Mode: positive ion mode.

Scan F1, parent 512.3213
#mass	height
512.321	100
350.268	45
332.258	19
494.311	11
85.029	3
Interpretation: Ion formula C27H46NO8+; adduct and structure open. Confidence 1.00. Retention time: 265 s.
Annotated peaks: 512.321 precursor; 494.311 C27H44NO7+ loss of H2O; 350.268 C21H36NO3+ loss of C6H10O5; 332.258 C21H34NO2+ loss of C6H12O6; 85.029 C4H5O2+

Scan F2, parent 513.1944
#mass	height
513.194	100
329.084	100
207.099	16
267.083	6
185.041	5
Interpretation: Likely formula C22H34O12 ([M+Na]+, ion C22H34NaO12+). Class: Saccharolipids. Confidence 0.99. Retention time: 285 s.
Chance of each structure for C22H34O12 [M+Na]+: C=CC(C)(CCC=C(C)C(=O)O)OC1OC(COC(=O)CC(C)(O)CC(=O)O)C(O)C(O)C1O (in silico): 0.06; CC(O)(CC(=O)O)CC(=O)OCC1OC(OC(=O)C2=CCC(C(C)(C)O)CC2)C(O)C(O)C1O (in silico): 0.04; none of these: 0.90
Annotated peaks: 513.194 precursor; 329.084 C12H18NaO9+ loss of C10H16O3; 267.083 C11H16NaO6+; 207.099 C10H16NaO3+; 185.041 C6H10NaO5+

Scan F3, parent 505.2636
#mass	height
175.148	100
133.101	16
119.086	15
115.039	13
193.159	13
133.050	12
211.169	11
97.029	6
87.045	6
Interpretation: Ion formula C24H41O11+; adduct and structure open. Confidence 0.98. Retention time: 257 s.
Annotated peaks: 211.169 C13H23O2+; 193.159 C13H21O+; 175.148 C13H19+; 133.101 C10H13+; 133.050 C5H9O4+; 119.086 C9H11+; 115.039 C5H7O3+; 97.029 C5H5O2+; 87.045 C4H7O2+

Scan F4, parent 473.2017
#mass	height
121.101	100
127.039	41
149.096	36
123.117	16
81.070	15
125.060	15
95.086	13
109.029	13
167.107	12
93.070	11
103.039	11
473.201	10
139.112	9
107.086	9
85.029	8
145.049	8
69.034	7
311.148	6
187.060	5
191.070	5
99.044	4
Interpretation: Ion formula C22H33O11+; adduct and structure open. Confidence 0.97. Retention time: 285 s.
Annotated peaks: 473.201 precursor; 311.148 C16H23O6+ loss of C6H10O5; 191.070 C11H11O3+; 187.060 C8H11O5+; 167.107 C10H15O2+; 149.096 C10H13O+; 145.049 C6H9O4+; 139.112 C9H15O+; 127.039 C6H7O3+; 125.060 C7H9O2+; 123.117 C9H15+; 121.101 C9H13+; 109.029 C6H5O2+; 107.086 C8H11+; 103.039 C4H7O3+; 99.044 C5H7O2+; 95.086 C7H11+; 93.070 C7H9+; 85.029 C4H5O2+; 81.070 C6H9+; 69.034 C4H5O+

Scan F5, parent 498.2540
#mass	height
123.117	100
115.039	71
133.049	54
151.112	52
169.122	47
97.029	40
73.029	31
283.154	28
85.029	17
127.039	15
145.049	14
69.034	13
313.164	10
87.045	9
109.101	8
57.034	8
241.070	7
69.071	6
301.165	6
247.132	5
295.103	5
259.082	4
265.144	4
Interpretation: Likely formula C21H36O12 ([M+NH4]+, ion C21H40NO12+). Confidence 0.99. Retention time: 252 s.
Annotated peaks: 301.165 C15H25O6+ loss of C6H15NO6; 295.103 C11H19O9+; 265.144 C15H21O4+; 259.082 C11H15O7+; 247.132 C15H19O3+; 241.070 C11H13O6+; 169.122 C10H17O2+; 151.112 C10H15O+; 145.049 C6H9O4+; 133.049 C5H9O4+; 127.039 C6H7O3+; 123.117 C9H15+; 115.039 C5H7O3+; 109.101 C8H13+; 97.029 C5H5O2+; 87.045 C4H7O2+; 85.029 C4H5O2+; 73.029 C3H5O2+; 69.071 C5H9+; 69.034 C4H5O+; 57.034 C3H5O+

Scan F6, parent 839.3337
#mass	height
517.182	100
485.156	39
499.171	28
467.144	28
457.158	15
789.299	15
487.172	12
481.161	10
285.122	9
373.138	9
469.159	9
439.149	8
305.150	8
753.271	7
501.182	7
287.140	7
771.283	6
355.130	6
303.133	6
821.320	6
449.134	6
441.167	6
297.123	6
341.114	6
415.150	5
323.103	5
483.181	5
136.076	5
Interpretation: Likely formula C41H50N4O15 ([M+H]+, ion C41H51N4O15+). Confidence 0.93. Retention time: 271 s.
Annotated peaks: 821.320 C41H49N4O14+ loss of H2O; 789.299 C40H45N4O13+ loss of CH6O2; 517.182 C25H29N2O10+; 499.171 C25H27N2O9+; 487.172 C24H27N2O9+; 485.156 C24H25N2O9+; 469.159 C24H25N2O8+; 467.144 C24H23N2O8+; 373.138 C19H21N2O6+; 355.130 C19H19N2O5+; 341.114 C18H17N2O5+; 323.103 C18H15N2O4+; 305.150 C16H21N2O4+; 303.133 C16H19N2O4+; 297.123 C17H17N2O3+; 287.140 C16H19N2O3+; 285.122 C16H17N2O3+; 136.076 C8H10NO+

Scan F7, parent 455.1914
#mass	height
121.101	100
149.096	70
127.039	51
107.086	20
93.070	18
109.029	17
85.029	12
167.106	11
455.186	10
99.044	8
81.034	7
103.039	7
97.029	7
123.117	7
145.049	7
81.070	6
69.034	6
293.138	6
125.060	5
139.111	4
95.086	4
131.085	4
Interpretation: Likely formula C22H30O10 ([M+H]+, ion C22H31O10+). Class: Saccharolipids. Confidence 0.84. Retention time: 285 s.
Chance of each structure for C22H30O10 [M+H]+: Cc1occc(=O)c1OC1OC(COC(=O)C2=CCC(C(C)(C)O)CC2)C(O)C(O)C1O (in silico): 0.16; none of these: 0.84
Annotated peaks: 455.186 precursor; 293.138 C16H21O5+ loss of C6H10O5; 167.106 C10H15O2+; 149.096 C10H13O+; 145.049 C6H9O4+; 139.111 C9H15O+; 131.085 C10H11+; 127.039 C6H7O3+; 125.060 C7H9O2+; 123.117 C9H15+; 121.101 C9H13+; 109.029 C6H5O2+; 107.086 C8H11+; 103.039 C4H7O3+; 99.044 C5H7O2+; 97.029 C5H5O2+; 95.086 C7H11+; 93.070 C7H9+; 85.029 C4H5O2+; 81.070 C6H9+; 81.034 C5H5O+; 69.034 C4H5O+

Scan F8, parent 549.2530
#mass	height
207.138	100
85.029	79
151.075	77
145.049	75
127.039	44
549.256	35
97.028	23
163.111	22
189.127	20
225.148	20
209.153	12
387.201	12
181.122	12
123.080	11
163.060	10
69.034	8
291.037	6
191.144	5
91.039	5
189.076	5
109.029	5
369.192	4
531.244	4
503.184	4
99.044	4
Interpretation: Ion formula C25H41O13+; adduct and structure open. Confidence 1.00. Retention time: 248 s.
Annotated peaks: 549.256 precursor; 531.244 C25H39O12+ loss of H2O; 387.201 C19H31O8+ loss of C6H10O5; 369.192 C19H29O7+ loss of C6H12O6; 225.148 C13H21O3+; 209.153 C13H21O2+; 207.138 C13H19O2+; 191.144 C13H19O+; 189.127 C13H17O+; 189.076 C8H13O5+; 181.122 C11H17O2+; 163.111 C11H15O+; 163.060 C6H11O5+; 151.075 C9H11O2+; 145.049 C6H9O4+; 127.039 C6H7O3+; 123.080 C8H11O+; 109.029 C6H5O2+; 99.044 C5H7O2+; 97.028 C5H5O2+; 91.039 C3H7O3+; 85.029 C4H5O2+; 69.034 C4H5O+

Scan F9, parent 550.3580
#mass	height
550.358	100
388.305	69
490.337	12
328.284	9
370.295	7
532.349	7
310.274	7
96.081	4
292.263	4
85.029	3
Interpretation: Likely formula C27H51NO10 ([M+H]+, ion C27H52NO10+). Confidence 0.97. Retention time: 267 s.
Annotated peaks: 550.358 precursor; 532.349 C27H50NO9+ loss of H2O; 490.337 C25H48NO8+ loss of C2H4O2; 388.305 C21H42NO5+ loss of C6H10O5; 370.295 C21H40NO4+ loss of C6H12O6; 328.284 C19H38NO3+; 310.274 C19H36NO2+; 292.263 C19H34NO+; 96.081 C6H10N+; 85.029 C4H5O2+

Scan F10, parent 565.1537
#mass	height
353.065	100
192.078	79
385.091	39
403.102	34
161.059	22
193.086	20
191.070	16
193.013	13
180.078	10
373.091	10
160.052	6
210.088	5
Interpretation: Likely formula C26H28O14 ([M+H]+, ion C26H29O14+). Confidence 0.98. Retention time: 245 s.
Annotated peaks: 403.102 C20H19O9+ loss of C6H10O5; 385.091 C20H17O8+ loss of C6H12O6; 373.091 C19H17O8+ loss of C7H12O6; 353.065 C19H13O7+; 193.086 C11H13O3+; 193.013 C9H5O5+; 192.078 C11H12O3+•; 191.070 C11H11O3+; 180.078 C10H12O3+•; 161.059 C10H9O2+

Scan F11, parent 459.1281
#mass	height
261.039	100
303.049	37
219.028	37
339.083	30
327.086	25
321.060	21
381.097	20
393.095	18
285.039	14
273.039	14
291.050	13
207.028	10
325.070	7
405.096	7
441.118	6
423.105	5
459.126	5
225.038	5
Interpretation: Ion formula C23H23O10+; adduct and structure open. Confidence 0.99. Retention time: 219 s.
Annotated peaks: 459.126 precursor; 441.118 C23H21O9+ loss of H2O; 423.105 C23H19O8+ loss of 2 H2O; 405.096 C23H17O7+ loss of 3 H2O; 393.095 C22H17O7+ loss of CH6O3; 381.097 C21H17O7+ loss of C2H6O3; 327.086 C18H15O6+ loss of C5H8O4; 325.070 C18H13O6+ loss of C5H10O4; 321.060 C15H13O8+ loss of C8H10O2; 303.049 C15H11O7+ loss of C8H12O3; 291.050 C14H11O7+ loss of C9H12O3; 285.039 C15H9O6+ loss of C8H14O4; 273.039 C14H9O6+ loss of C9H14O4; 261.039 C13H9O6+ loss of C10H14O4; 225.038 C10H9O6+; 219.028 C11H7O5+; 207.028 C10H7O5+

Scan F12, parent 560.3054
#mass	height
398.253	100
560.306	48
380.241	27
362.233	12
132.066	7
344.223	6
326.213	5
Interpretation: Likely formula C27H45NO11 ([M+H]+, ion C27H46NO11+). Confidence 0.97. Retention time: 222 s.
Chance of each structure for C27H45NO11 [M+H]+: OCC1NC(C(O)CCCCCCC(O)C(O)Cc2ccccc2)C(OC2OC(CO)C(O)C(O)C2O)C1O (in silico): 0.07; OCC1NC(C(O)CCCCCCC(O)C(O)Cc2ccccc2)C(O)C1OC1OC(CO)C(O)C(O)C1O (in silico): 0.04; none of these: 0.89
Annotated peaks: 560.306 precursor; 398.253 C21H36NO6+ loss of C6H10O5; 362.233 C21H32NO4+ loss of C6H14O7; 132.066 C5H10NO3+

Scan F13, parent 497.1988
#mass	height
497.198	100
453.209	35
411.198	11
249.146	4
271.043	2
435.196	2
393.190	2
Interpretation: Likely formula C22H34O11 ([M+Na]+, ion C22H34NaO11+). Confidence 0.93. Retention time: 263 s.
Annotated peaks: 497.198 precursor; 453.209 C21H34NaO9+ loss of CO2; 411.198 C19H32NaO8+ loss of C3H2O3; 271.043 C9H12NaO8+; 249.146 C13H22NaO3+

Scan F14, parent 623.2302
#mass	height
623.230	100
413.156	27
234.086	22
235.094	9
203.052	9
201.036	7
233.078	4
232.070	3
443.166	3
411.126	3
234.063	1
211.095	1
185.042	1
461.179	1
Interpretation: Likely formula C28H40O14 ([M+Na]+, ion C28H40NaO14+). Confidence 0.99. Retention time: 265 s.
Chance of each structure for C28H40O14 [M+Na]+: COc1cc(C(OC2OC(CO)C(O)C(O)C2O)C(CO)Oc2c(OC)cc(CCCO)cc2OC)cc(OC)c1O (in silico): 0.19; none of these: 0.81
Annotated peaks: 623.230 precursor; 461.179 C22H30NaO9+ loss of C6H10O5; 443.166 C22H28NaO8+ loss of C6H12O6; 413.156 C21H26NaO7+; 411.126 C17H24NaO10+; 235.094 C11H16NaO4+; 234.086 C11H15NaO4+•; 233.078 C11H14NaO4+; 232.070 C11H13NaO4+•; 211.095 C11H15O4+; 203.052 C6H12NaO6+; 201.036 C6H10NaO6+; 185.042 C6H10NaO5+

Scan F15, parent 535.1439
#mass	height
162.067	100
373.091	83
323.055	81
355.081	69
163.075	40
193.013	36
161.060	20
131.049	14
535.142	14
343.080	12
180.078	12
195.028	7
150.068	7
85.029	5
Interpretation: Likely formula C25H26O13 ([M+H]+, ion C25H27O13+). Class: Coumarinolignans. Confidence 0.99. Retention time: 245 s.
Annotated peaks: 535.142 precursor; 373.091 C19H17O8+ loss of C6H10O5; 355.081 C19H15O7+ loss of C6H12O6; 343.080 C18H15O7+ loss of C7H12O6; 323.055 C18H11O6+; 195.028 C9H7O5+; 193.013 C9H5O5+; 180.078 C10H12O3+•; 163.075 C10H11O2+; 162.067 C10H10O2+•; 161.060 C10H9O2+; 131.049 C9H7O+; 85.029 C4H5O2+

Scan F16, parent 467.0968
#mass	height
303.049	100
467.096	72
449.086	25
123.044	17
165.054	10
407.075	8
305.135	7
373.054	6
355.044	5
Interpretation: Likely formula C24H18O10 ([M+H]+, ion C24H19O10+). Confidence 0.99. Retention time: 254 s.
Chance of each structure for C24H18O10 [M+H]+: O=C(O)CC(c1ccccc1O)c1c(O)cc(O)c2c(=O)c(O)c(-c3ccc(O)c(O)c3)oc12 (in silico): 0.11; none of these: 0.89
Annotated peaks: 467.096 precursor; 449.086 C24H17O9+ loss of H2O; 407.075 C22H15O8+ loss of C2H4O2; 373.054 C18H13O9+ loss of C6H6O; 355.044 C18H11O8+ loss of C6H8O2; 303.049 C15H11O7+ loss of C9H8O3; 165.054 C9H9O3+; 123.044 C7H7O2+

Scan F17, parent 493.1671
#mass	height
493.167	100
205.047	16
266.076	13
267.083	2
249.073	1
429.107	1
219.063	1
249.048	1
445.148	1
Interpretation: Likely formula C22H30O11 ([M+Na]+, ion C22H30NaO11+). Confidence 0.98. Retention time: 213 s.
Chance of each structure for C22H30O11 [M+Na]+: COc1cc(C(O)C(CO)Oc2c(OC)cc(C(O)C(O)CO)cc2OC)cc(OC)c1O (in silico): 0.18; none of these: 0.82
Annotated peaks: 493.167 precursor; 445.148 C21H26NaO9+ loss of CH4O2; 267.083 C11H16NaO6+; 266.076 C11H15NaO6+•; 249.073 C11H14NaO5+; 219.063 C10H12NaO4+; 205.047 C9H10NaO4+

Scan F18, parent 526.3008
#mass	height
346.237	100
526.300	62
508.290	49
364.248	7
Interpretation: Ion formula C27H44NO9+; adduct and structure open. Confidence 0.97. Retention time: 224 s.
Annotated peaks: 526.300 precursor; 508.290 C27H42NO8+ loss of H2O; 364.248 C21H34NO4+ loss of C6H10O5; 346.237 C21H32NO3+ loss of C6H12O6

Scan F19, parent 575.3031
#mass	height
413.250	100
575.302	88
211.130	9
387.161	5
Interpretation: Likely formula C26H48O12 ([M+Na]+, ion C26H48NaO12+). Confidence 0.98. Retention time: 273 s.
Annotated peaks: 575.302 precursor; 413.250 C20H38NaO7+ loss of C6H10O5; 387.161 C16H28NaO9+ loss of C10H20O3; 211.130 C10H20NaO3+

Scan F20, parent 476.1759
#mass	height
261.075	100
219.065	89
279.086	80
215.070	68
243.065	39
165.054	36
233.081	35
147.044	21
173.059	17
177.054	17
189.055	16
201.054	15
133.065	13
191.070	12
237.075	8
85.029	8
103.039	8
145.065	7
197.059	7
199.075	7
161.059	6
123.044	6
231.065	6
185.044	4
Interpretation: Best ion formula, uncertain: C20H30NO12+. Confidence 0.59. Retention time: 214 s.
Annotated peaks: 279.086 C14H15O6+ loss of C6H15NO6; 261.075 C14H13O5+; 243.065 C14H11O4+; 237.075 C12H13O5+; 233.081 C13H13O4+; 231.065 C13H11O4+; 219.065 C12H11O4+; 215.070 C13H11O3+; 201.054 C12H9O3+; 199.075 C13H11O2+; 197.059 C13H9O2+; 191.070 C11H11O3+; 189.055 C11H9O3+; 185.044 C8H9O5+; 177.054 C10H9O3+; 173.059 C11H9O2+; 165.054 C9H9O3+; 161.059 C10H9O2+; 147.044 C9H7O2+; 145.065 C10H9O+; 133.065 C9H9O+; 123.044 C7H7O2+; 103.039 C4H7O3+; 85.029 C4H5O2+

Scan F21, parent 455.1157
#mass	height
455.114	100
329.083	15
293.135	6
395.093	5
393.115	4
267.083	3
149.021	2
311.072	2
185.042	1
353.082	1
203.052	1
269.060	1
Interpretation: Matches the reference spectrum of Licoagroside B. Formula C18H24O12, ion [M+Na]+, structure Cc1occc(=O)c1OC1OC(COC(=O)CC(C)(O)CC(=O)O)C(O)C(O)C1O. No standard was run, so an isomer is possible. Retention time: 220 s.
Annotated peaks: 455.114 precursor; 395.093 C16H20NaO10+ loss of C2H4O2; 393.115 C17H22NaO9+ loss of CH2O3; 329.083 C12H18NaO9+ loss of C6H6O3; 267.083 C11H16NaO6+ loss of C7H8O6; 185.042 C6H10NaO5+; 149.021 C6H6NaO3+

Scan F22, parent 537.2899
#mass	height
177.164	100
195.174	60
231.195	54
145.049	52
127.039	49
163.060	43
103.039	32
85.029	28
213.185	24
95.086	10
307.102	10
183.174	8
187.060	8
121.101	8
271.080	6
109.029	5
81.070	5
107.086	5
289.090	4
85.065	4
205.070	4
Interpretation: Ion formula C25H45O12+; adduct and structure open. Confidence 0.99. Retention time: 257 s.
Annotated peaks: 307.102 C12H19O9+; 289.090 C12H17O8+; 271.080 C12H15O7+; 231.195 C13H27O3+; 213.185 C13H25O2+; 205.070 C8H13O6+; 195.174 C13H23O+; 187.060 C8H11O5+; 183.174 C12H23O+; 177.164 C13H21+; 163.060 C6H11O5+; 145.049 C6H9O4+; 127.039 C6H7O3+; 121.101 C9H13+; 109.029 C6H5O2+; 107.086 C8H11+; 103.039 C4H7O3+; 95.086 C7H11+; 85.065 C5H9O+; 85.029 C4H5O2+; 81.070 C6H9+

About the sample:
Organism or sample type: Tilia americana
Instrument: Orbitrap Fusion
Sample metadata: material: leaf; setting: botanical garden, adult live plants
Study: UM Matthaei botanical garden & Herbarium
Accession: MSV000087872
